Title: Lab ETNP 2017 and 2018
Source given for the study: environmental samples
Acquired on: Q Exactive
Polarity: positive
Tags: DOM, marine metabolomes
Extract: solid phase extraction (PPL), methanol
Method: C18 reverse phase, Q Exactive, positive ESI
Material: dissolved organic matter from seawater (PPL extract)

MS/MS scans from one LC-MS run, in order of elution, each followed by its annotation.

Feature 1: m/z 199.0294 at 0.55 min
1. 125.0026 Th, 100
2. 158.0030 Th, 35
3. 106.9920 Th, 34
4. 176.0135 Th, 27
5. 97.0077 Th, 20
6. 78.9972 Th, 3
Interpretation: Not annotated.

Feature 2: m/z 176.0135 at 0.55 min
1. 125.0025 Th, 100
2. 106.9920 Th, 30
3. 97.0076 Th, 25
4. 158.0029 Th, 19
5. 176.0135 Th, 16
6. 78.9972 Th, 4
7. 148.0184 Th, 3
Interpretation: Not annotated.

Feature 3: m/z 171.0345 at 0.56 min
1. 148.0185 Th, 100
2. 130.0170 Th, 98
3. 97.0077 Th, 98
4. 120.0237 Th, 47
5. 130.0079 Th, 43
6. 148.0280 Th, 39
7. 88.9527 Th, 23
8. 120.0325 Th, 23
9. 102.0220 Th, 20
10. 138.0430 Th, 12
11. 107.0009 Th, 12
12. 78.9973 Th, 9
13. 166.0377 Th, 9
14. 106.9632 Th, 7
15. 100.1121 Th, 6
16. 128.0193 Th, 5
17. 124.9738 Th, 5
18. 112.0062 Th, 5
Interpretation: Not annotated.

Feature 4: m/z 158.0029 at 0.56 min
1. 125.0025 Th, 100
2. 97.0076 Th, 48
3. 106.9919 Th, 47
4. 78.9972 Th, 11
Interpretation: Unassigned.

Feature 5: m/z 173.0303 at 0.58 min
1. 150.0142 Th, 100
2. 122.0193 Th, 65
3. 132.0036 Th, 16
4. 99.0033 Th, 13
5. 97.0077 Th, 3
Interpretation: Not annotated.

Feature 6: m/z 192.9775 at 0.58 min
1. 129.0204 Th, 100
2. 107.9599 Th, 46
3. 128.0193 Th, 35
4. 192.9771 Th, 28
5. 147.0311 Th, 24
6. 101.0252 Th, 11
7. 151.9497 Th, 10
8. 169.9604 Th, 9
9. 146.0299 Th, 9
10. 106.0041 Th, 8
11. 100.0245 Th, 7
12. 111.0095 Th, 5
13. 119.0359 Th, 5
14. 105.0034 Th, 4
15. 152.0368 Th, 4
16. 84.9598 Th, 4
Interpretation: No annotation.

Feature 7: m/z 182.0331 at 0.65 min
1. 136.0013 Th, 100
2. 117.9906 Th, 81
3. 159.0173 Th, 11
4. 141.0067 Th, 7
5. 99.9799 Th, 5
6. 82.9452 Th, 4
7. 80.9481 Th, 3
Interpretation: Unknown.

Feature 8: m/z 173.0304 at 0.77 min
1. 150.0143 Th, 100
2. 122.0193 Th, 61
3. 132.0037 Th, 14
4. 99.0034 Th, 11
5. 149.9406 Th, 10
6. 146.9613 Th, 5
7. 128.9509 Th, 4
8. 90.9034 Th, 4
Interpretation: Unknown.

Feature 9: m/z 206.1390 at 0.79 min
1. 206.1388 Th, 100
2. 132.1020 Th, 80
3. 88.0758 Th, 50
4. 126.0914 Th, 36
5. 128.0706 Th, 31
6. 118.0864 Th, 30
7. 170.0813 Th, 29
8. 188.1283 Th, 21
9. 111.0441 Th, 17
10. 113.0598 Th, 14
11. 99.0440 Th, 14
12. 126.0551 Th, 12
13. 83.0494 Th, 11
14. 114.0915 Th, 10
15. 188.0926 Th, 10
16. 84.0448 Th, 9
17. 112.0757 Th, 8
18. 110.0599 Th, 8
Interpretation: The ion is C9H20NO4+.
Peaks:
  83.0494 = C5H7O+
  84.0448 = C4H6NO+
  88.0758 = C4H10NO+
  99.0440 = C5H7O2+
  110.0599 = C6H8NO+ loss of C3H12O3
  111.0441 = C6H7O2+ loss of C3H13NO2
  112.0757 = C6H10NO+ loss of C3H10O3
  113.0598 = C6H9O2+ loss of C3H11NO2
  114.0915 = C6H12NO+ loss of C3H8O3
  118.0864 = C5H12NO2+ loss of C4H8O2
  126.0551 = C6H8NO2+ loss of C3H12O2
  126.0914 = C7H12NO+ loss of C2H8O3
  128.0706 = C6H10NO2+ loss of C3H10O2
  132.1020 = C6H14NO2+ loss of C3H6O2
  188.1283 = C9H18NO3+ loss of H2O
  206.1388 = C9H20NO4+ precursor

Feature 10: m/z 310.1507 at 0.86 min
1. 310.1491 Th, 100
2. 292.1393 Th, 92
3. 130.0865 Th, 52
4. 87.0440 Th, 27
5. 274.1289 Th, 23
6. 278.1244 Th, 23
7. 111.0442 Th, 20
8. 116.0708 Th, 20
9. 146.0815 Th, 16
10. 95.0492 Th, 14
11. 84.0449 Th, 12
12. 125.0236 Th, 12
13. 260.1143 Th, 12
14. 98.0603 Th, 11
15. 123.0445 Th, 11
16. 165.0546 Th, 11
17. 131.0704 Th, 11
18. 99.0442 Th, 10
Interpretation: Likely formula C12H23NO8 ([M+H]+, ion C12H24NO8+).
Peaks:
  84.0449 = C4H6NO+
  87.0440 = C4H7O2+
  95.0492 = C6H7O+
  98.0603 = C5H8NO+
  99.0442 = C5H7O2+
  111.0442 = C6H7O2+
  116.0708 = C5H10NO2+
  123.0445 = C7H7O2+
  125.0236 = C6H5O3+
  130.0865 = C6H12NO2+
  131.0704 = C6H11O3+
  146.0815 = C6H12NO3+
  165.0546 = C9H9O3+
  274.1289 = C12H20NO6+ loss of 2 H2O
  278.1244 = C11H20NO7+ loss of CH4O
  292.1393 = C12H22NO7+ loss of H2O
  310.1491 = C12H24NO8+ precursor

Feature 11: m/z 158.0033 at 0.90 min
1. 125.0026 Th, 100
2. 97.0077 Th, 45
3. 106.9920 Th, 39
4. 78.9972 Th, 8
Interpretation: Not annotated.

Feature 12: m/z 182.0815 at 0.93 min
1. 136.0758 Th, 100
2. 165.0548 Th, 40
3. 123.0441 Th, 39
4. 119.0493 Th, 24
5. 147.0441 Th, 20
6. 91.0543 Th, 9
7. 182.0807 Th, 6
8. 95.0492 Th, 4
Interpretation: Tyrosine, C9H11NO3, [M+H]+, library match (level 2). SMILES NC(Cc1ccc(O)cc1)C(=O)O. Compound class: Organic acids and derivatives > Carboxylic acids and derivatives.
Peaks:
  91.0543 = C7H7+ loss of C2H5NO3
  95.0492 = C6H7O+ loss of C3H5NO2
  119.0493 = C8H7O+ loss of CH5NO2
  123.0441 = C7H7O2+ loss of C2H5NO
  136.0758 = C8H10NO+ loss of CH2O2
  147.0441 = C9H7O2+ loss of H2O + NH3
  165.0548 = C9H9O3+ loss of NH3
  182.0807 = C9H12NO3+ precursor

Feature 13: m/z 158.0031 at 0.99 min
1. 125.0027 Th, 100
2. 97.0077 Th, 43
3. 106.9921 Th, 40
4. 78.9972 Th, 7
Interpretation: Not annotated.

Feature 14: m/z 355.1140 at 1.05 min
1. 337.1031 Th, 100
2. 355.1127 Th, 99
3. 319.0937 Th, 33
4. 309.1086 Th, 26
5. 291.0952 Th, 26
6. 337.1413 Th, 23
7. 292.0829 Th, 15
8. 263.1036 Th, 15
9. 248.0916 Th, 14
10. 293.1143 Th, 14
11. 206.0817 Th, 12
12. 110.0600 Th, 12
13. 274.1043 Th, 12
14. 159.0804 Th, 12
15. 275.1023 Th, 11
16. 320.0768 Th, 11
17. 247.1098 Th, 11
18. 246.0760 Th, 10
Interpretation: Tentative composition C15H19N2O8+.
Peaks:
  110.0600 = C6H8NO+
  159.0804 = C11H11O+
  206.0817 = C11H12NO3+
  246.0760 = C13H12NO4+
  248.0916 = C13H14NO4+
  263.1036 = C13H15N2O4+ loss of C2H4O4
  274.1043 = C12H18O7+•
  275.1023 = C14H15N2O4+ loss of CH4O4
  291.0952 = C11H17NO8+•
  292.0829 = C14H14NO6+ loss of CH5NO2
  293.1143 = C14H17N2O5+ loss of CH2O3
  309.1086 = C14H17N2O6+ loss of CH2O2
  319.0937 = C15H15N2O6+ loss of 2 H2O
  320.0768 = C15H14NO7+ loss of H2O + NH3
  337.1031 = C15H17N2O7+ loss of H2O
  355.1127 = C15H19N2O8+ precursor

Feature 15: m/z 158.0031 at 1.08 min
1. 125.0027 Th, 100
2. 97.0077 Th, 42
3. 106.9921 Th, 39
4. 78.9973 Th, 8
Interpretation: Unassigned.

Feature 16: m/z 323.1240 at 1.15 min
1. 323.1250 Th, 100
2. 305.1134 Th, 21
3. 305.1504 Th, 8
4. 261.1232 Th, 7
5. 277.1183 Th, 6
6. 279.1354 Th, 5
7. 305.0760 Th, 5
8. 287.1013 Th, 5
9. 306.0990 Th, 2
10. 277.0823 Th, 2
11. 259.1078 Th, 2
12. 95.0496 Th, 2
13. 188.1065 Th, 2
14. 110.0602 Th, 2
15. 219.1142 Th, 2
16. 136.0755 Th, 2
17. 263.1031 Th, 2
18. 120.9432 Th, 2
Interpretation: The ion is C15H19N2O6+.
Peaks:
  95.0496 = C6H7O+
  110.0602 = C6H8NO+
  136.0755 = C8H10NO+
  188.1065 = C12H14NO+
  259.1078 = C14H15N2O3+ loss of CH2O2 + H2O
  261.1232 = C14H17N2O3+ loss of CH2O3
  263.1031 = C13H15N2O4+ loss of C2H4O2
  277.0823 = C13H13N2O5+ loss of C2H6O
  277.1183 = C14H17N2O4+ loss of CH2O2
  305.1134 = C15H17N2O5+ loss of H2O
  323.1250 = C15H19N2O6+ precursor

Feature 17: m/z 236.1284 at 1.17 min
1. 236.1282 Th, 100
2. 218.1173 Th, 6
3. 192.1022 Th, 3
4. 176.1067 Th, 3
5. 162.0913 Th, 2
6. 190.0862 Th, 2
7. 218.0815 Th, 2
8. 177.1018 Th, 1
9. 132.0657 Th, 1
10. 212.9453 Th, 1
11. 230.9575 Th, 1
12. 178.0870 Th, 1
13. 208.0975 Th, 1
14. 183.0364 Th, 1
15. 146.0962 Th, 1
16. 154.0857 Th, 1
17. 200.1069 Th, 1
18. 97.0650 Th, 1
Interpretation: The ion is C13H18NO3+.
Peaks:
  97.0650 = C6H9O+
  132.0657 = C5H10NO3+
  146.0962 = C10H12N+ loss of C3H6O3
  154.0857 = C8H12NO2+ loss of C5H6O
  162.0913 = C10H12NO+ loss of C3H6O2
  176.1067 = C11H14NO+ loss of C2H4O2
  178.0870 = C10H12NO2+ loss of C3H6O
  190.0862 = C11H12NO2+ loss of C2H6O
  192.1022 = C11H14NO2+ loss of C2H4O
  200.1069 = C13H14NO+ loss of 2 H2O
  208.0975 = C11H14NO3+ loss of C2H4
  218.1173 = C13H16NO2+ loss of H2O
  236.1282 = C13H18NO3+ precursor
Ranked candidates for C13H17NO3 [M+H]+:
  Virosine B, O=C1C=C2CC3C(O)CC2(O1)C1CCCCN31 0.16
  O=C1C=C2CC(O)C3CC2(O1)C1CCCCN31 0.04
  O=C1C=C2C(O)CC3CC2(O1)C1CCCCN31 0.03
  not listed 0.77

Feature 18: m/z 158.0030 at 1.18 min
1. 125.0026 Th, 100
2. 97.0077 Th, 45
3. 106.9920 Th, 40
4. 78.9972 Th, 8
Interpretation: No annotation.

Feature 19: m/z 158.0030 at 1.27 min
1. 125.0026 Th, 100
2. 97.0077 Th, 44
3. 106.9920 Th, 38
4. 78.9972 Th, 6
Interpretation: Not annotated.

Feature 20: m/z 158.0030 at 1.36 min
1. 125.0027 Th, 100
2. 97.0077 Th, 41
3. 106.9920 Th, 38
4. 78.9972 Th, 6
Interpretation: Unassigned.

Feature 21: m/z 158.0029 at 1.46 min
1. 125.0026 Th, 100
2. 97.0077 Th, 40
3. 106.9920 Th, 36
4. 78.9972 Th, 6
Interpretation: No annotation.

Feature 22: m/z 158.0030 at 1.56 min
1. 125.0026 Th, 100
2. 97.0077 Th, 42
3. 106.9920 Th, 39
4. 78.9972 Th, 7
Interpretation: Unassigned.

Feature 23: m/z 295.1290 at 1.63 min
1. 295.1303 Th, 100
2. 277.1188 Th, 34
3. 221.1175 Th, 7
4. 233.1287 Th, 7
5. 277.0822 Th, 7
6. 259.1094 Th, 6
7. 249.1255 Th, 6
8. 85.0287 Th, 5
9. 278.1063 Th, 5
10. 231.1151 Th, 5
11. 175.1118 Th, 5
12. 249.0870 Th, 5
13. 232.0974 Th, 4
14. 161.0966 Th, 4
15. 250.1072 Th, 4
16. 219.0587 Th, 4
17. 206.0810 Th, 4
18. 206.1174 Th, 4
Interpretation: Likely formula C14H18N2O5 ([M+H]+, ion C14H19N2O5+).
Peaks:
  85.0287 = C4H5O2+
  161.0966 = C11H13O+
  175.1118 = C12H15O+
  206.0810 = C11H12NO3+ loss of C3H7NO2
  206.1174 = C12H16NO2+ loss of C2H3NO3
  221.1175 = C13H17O3+ loss of CH2N2O2
  232.0974 = C13H14NO3+ loss of CH5NO2
  233.1287 = C13H17N2O2+ loss of CH2O3
  249.0870 = C12H13N2O4+ loss of C2H6O
  250.1072 = C13H16NO4+ loss of CH3NO
  277.1188 = C14H17N2O4+ loss of H2O
  295.1303 = C14H19N2O5+ precursor

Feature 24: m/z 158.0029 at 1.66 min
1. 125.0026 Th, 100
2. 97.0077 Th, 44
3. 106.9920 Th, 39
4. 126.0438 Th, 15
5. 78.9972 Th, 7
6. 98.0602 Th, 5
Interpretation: Unknown.

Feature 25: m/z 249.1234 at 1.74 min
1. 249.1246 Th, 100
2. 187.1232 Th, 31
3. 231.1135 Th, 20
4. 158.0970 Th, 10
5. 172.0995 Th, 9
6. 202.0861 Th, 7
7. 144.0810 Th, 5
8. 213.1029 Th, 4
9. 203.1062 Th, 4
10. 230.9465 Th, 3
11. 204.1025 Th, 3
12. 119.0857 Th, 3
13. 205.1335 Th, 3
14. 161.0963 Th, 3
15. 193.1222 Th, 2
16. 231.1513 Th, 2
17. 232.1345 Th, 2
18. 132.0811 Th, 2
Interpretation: Likely formula C13H16N2O3 ([M+H]+, ion C13H17N2O3+).
Peaks:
  119.0857 = C9H11+
  132.0811 = C9H10N+
  144.0810 = C10H10N+
  158.0970 = C11H12N+ loss of C2H5NO3
  161.0963 = C11H13O+ loss of C2H4N2O2
  172.0995 = C11H12N2+•
  187.1232 = C12H15N2+ loss of CH2O3
  193.1222 = C12H17O2+ loss of CN2O
  202.0861 = C12H12NO2+ loss of CH5NO
  204.1025 = C12H14NO2+ loss of CH3NO
  205.1335 = C12H17N2O+ loss of CO2
  213.1029 = C13H13N2O+ loss of 2 H2O
  231.1135 = C13H15N2O2+ loss of H2O
  249.1246 = C13H17N2O3+ precursor

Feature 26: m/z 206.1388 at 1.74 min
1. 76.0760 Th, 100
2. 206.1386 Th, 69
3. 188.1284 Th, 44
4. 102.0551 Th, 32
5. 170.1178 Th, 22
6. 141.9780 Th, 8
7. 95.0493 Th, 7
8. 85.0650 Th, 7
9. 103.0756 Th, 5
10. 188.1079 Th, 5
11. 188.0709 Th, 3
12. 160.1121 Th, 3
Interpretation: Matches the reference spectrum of Dexpanthenol. Formula C9H19NO4, ion [M+H]+, structure OCCCNC(=O)C(O)C(C)(C)CO. Compound class: Fatty Acyls.
Peaks:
  76.0760 = C3H10NO+
  85.0650 = C5H9O+
  95.0493 = C6H7O+
  102.0551 = C4H8NO2+
  103.0756 = C5H11O2+
  170.1178 = C9H16NO2+ loss of 2 H2O
  188.1284 = C9H18NO3+ loss of H2O
  206.1386 = C9H20NO4+ precursor

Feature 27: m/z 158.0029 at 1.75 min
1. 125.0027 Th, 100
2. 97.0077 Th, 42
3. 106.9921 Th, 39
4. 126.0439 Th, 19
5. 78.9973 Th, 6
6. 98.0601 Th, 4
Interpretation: Unassigned.

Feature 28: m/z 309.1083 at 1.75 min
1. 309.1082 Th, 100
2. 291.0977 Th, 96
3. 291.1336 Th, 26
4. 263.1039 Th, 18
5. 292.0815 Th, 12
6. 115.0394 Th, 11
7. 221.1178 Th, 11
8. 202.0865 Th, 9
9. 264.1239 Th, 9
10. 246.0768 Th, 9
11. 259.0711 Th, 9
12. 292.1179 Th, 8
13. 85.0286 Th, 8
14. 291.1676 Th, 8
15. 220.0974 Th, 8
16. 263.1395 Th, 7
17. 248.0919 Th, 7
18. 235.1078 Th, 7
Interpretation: Likely formula C14H16N2O6 ([M+H]+, ion C14H17N2O6+).
Peaks:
  85.0286 = C4H5O2+
  115.0394 = C5H7O3+
  202.0865 = C12H12NO2+
  220.0974 = C12H14NO3+ loss of C2H3NO3
  221.1178 = C13H17O3+ loss of CN2O3
  235.1078 = C12H15N2O3+ loss of C2H2O3
  246.0768 = C13H12NO4+ loss of CH5NO2
  248.0919 = C13H14NO4+ loss of CH3NO2
  259.0711 = C13H11N2O4+ loss of CH6O2
  263.1039 = C13H15N2O4+ loss of CH2O2
  291.0977 = C14H15N2O5+ loss of H2O
  292.0815 = C14H14NO6+ loss of NH3
  309.1082 = C14H17N2O6+ precursor
Ranked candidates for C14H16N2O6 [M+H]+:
  Indicaxanthin, O=C([O-])C1=CC(=CC=[N+]2CCCC2C(=O)O)CC(C(=O)O)N1 0.10
  not listed 0.90

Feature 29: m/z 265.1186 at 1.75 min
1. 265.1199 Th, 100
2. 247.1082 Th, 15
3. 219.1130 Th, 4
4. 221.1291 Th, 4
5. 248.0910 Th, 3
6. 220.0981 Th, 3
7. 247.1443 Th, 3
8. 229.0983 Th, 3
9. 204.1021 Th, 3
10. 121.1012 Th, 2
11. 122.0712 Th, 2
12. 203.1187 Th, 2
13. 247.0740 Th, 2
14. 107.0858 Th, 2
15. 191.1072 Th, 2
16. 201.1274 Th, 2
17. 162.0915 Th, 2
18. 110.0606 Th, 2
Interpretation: The ion is C13H17N2O4+.
Peaks:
  107.0858 = C8H11+
  110.0606 = C6H8NO+
  121.1012 = C9H13+
  162.0915 = C10H12NO+
  191.1072 = C12H15O2+ loss of CH2N2O2
  203.1187 = C12H15N2O+ loss of CH2O3
  204.1021 = C12H14NO2+ loss of CH3NO2
  219.1130 = C12H15N2O2+ loss of CH2O2
  220.0981 = C12H14NO3+ loss of CH3NO
  221.1291 = C12H17N2O2+ loss of CO2
  229.0983 = C13H13N2O2+ loss of 2 H2O
  247.1082 = C13H15N2O3+ loss of H2O
  265.1199 = C13H17N2O4+ precursor
